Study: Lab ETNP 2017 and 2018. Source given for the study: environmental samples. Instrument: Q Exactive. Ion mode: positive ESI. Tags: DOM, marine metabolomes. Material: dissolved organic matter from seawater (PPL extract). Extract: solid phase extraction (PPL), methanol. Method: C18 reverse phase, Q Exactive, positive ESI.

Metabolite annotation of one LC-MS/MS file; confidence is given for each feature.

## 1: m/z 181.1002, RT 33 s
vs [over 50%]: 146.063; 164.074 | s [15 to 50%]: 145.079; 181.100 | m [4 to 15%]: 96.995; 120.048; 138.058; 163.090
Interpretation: Likely formula C6H16N2O2S ([M+H]+, ion C6H17N2O2S+). (p = 0.77).
Peak assignments: 120.048: C4H10NOS+ (C2H7NO lost); 138.058: C4H12NO2S+ (C2H5N lost); 145.079: C6H13N2S+ (2 H2O lost); 146.063: C6H12NOS+ (H2O + NH3 lost); 163.090: C6H15N2OS+ (H2O lost); 164.074: C6H14NO2S+ (NH3 lost); 181.100: precursor

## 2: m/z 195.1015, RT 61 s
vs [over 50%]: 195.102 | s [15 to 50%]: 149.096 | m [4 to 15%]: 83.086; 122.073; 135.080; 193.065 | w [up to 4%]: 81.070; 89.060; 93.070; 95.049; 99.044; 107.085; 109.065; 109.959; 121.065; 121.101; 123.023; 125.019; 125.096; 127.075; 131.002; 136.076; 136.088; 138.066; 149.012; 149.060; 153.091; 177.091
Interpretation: Likely formula C11H14O3 ([M+H]+, ion C11H15O3+). (p = 0.90).
Possible structures for C11H14O3 [M+H]+ (probability): 0.14 Anisyl propionate, CCC(=O)OCc1ccc(OC)cc1; 0.86 other
Peak assignments: 81.070: C6H9+; 83.086: C6H11+; 93.070: C7H9+; 95.049: C6H7O+; 99.044: C5H7O2+ (C6H8O lost); 107.085: C8H11+ (C3H4O3 lost); 109.065: C7H9O+ (C4H6O2 lost); 121.065: C8H9O+ (C3H6O2 lost); 121.101: C9H13+ (C2H2O3 lost); 122.073: C8H10O+•; 125.096: C8H13O+ (C3H2O2 lost); 127.075: C7H11O2+ (C4H4O lost); 135.080: C9H11O+ (C2H4O2 lost); 149.060: C9H9O2+ (C2H6O lost); 149.096: C10H13O+ (CH2O2 lost); 153.091: C9H13O2+ (C2H2O lost); 177.091: C11H13O2+ (H2O lost); 195.102: precursor

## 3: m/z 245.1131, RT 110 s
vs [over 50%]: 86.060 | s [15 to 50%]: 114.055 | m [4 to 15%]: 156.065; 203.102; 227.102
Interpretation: Likely formula C10H16N2O5 ([M+H]+, ion C10H17N2O5+). Class: Carboxylic acids and derivatives. (p = 0.86).
Peak assignments: 86.060: C4H8NO+; 114.055: C5H8NO2+; 156.065: C7H10NO3+ (C3H7NO2 lost); 203.102: C8H15N2O4+ (C2H2O lost)

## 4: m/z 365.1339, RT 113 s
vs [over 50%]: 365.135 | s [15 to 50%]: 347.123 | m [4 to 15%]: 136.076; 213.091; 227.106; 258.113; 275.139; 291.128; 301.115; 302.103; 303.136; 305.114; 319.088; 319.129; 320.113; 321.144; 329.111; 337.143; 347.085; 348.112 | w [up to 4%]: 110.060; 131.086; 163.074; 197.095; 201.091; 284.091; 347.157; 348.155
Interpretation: Best ion formula, uncertain: C17H21N2O7+. (p = 0.65).
Peak assignments: 110.060: C6H8NO+; 131.086: C10H11+; 136.076: C8H10NO+; 163.074: C10H11O2+; 197.095: C14H13O+; 201.091: C13H13O2+; 213.091: C14H13O2+; 227.106: C15H15O2+; 258.113: C15H16NO3+; 275.139: C15H19N2O3+ (C2H2O4 lost); 284.091: C16H14NO4+ (CH7NO3 lost); 301.115: C13H19NO7+•; 302.103: C16H16NO5+ (CH5NO2 lost); 305.114: C15H17N2O5+ (C2H4O2 lost); 319.129: C16H19N2O5+ (CH2O2 lost); 320.113: C16H18NO6+ (CH3NO lost); 321.144: C16H21N2O5+ (CO2 lost); 347.123: C17H19N2O6+ (H2O lost); 365.135: precursor

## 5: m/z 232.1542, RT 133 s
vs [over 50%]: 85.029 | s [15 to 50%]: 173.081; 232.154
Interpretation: Level 3: CAR 4:0 | C11H21NO4 | [M+H]+.
Peak assignments: 85.029: C4H5O2+; 173.081: C8H13O4+ (C3H9N lost); 232.154: precursor

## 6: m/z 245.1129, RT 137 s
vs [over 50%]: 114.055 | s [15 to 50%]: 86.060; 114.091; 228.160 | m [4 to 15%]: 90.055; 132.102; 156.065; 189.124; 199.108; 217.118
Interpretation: Likely formula C10H16N2O5 ([M+H]+, ion C10H17N2O5+). Class: Carboxylic acids and derivatives. (p = 0.79).
Peak assignments: 86.060: C4H8NO+; 90.055: C3H8NO2+; 114.055: C5H8NO2+; 114.091: C6H12NO+; 132.102: C6H14NO2+; 156.065: C7H10NO3+ (C3H7NO2 lost); 189.124: C8H17N2O3+ (C2O2 lost); 199.108: C9H15N2O3+ (CH2O2 lost); 217.118: C9H17N2O4+ (CO lost)

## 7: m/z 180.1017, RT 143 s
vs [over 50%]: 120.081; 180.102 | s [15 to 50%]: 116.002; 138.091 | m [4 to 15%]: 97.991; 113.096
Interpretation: Composition C10H14NO2+; not identified further. (p = 1.00).
Peak assignments: 113.096: C7H13O+ (C3HNO lost); 120.081: C8H10N+ (C2H4O2 lost); 138.091: C8H12NO+ (C2H2O lost); 180.102: precursor

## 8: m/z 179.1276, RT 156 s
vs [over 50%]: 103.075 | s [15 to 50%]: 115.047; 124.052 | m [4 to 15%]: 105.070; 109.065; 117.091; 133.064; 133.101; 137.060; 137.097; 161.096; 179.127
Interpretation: Likely formula C8H18O4 ([M+H]+, ion C8H19O4+). (p = 0.92).
Possible structures for C8H18O4 [M+H]+ (probability): 0.13 2-(2-(2-ethoxyethoxy)ethoxy)ethanol, COCCOCCOCCOC; 0.04 3-[3-(2-hydroxyethoxy)propoxy]propan-1-ol, OCCCOCCCOCCO; 0.83 other
Peak assignments: 103.075: C5H11O2+ (C3H8O2 lost); 109.065: C7H9O+ (CH10O3 lost); 117.091: C6H13O2+ (C2H6O2 lost); 179.127: precursor

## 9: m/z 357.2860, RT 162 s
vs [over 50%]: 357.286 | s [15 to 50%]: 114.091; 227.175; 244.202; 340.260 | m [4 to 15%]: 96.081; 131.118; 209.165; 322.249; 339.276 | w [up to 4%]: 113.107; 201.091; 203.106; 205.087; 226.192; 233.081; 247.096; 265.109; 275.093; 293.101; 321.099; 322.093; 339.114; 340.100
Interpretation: Likely formula C18H36N4O3 ([M+H]+, ion C18H37N4O3+). (p = 0.96).
Possible structures for C18H36N4O3 [M+H]+ (probability): 0.21 NCCCCCC(=O)NCCCCCC(=O)NCCCCCC(N)=O (in silico); 0.79 other
Peak assignments: 96.081: C6H10N+; 113.107: C6H13N2+; 114.091: C6H12NO+; 131.118: C6H15N2O+; 209.165: C12H21N2O+; 226.192: C12H24N3O+; 227.175: C12H23N2O2+; 244.202: C12H26N3O2+; 322.249: C18H32N3O2+ (H2O + NH3 lost); 339.276: C18H35N4O2+ (H2O lost); 340.260: C18H34N3O3+ (NH3 lost); 357.286: precursor

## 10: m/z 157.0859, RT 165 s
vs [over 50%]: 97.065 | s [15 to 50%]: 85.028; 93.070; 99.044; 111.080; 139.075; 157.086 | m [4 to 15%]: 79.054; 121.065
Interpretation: Likely formula C8H12O3 ([M+H]+, ion C8H13O3+). (p = 0.90).
Possible structures for C8H12O3 [M+H]+ (probability): 0.07 4-(3-oxobutyl)oxolan-2-one, CC(=O)CCC1COC(=O)C1; 0.07 5-(3-oxobutyl)oxolan-2-one, CC(=O)CCC1CCC(=O)O1; 0.06 5,5-dimethyl-3,3a,6,6a-tetrahydrofuro[3,2-b]furan-2-one, CC1(C)CC2OC(=O)CC2O1; 0.80 other
Peak assignments: 79.054: C6H7+ (C2H6O3 lost); 85.028: C4H5O2+ (C4H8O lost); 93.070: C7H9+ (CH2O2 + H2O lost); 97.065: C6H9O+ (C2H4O2 lost); 99.044: C5H7O2+ (C3H6O lost); 111.080: C7H11O+ (CH2O2 lost); 121.065: C8H9O+ (2 H2O lost); 139.075: C8H11O2+ (H2O lost); 157.086: precursor

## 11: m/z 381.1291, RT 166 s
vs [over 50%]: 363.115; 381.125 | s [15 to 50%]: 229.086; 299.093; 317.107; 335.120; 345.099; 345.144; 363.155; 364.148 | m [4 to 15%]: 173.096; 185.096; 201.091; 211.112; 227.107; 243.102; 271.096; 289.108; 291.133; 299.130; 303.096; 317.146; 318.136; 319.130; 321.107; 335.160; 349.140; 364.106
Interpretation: Unknown.

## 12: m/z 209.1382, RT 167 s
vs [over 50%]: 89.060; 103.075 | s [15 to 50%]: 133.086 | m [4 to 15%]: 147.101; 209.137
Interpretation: Composition C9H21O5+; not identified further. Class: Organooxygen compounds. (p = 1.00).
Peak assignments: 89.060: C4H9O2+; 103.075: C5H11O2+; 133.086: C6H13O3+ (C3H8O2 lost); 147.101: C7H15O3+ (C2H6O2 lost); 209.137: precursor
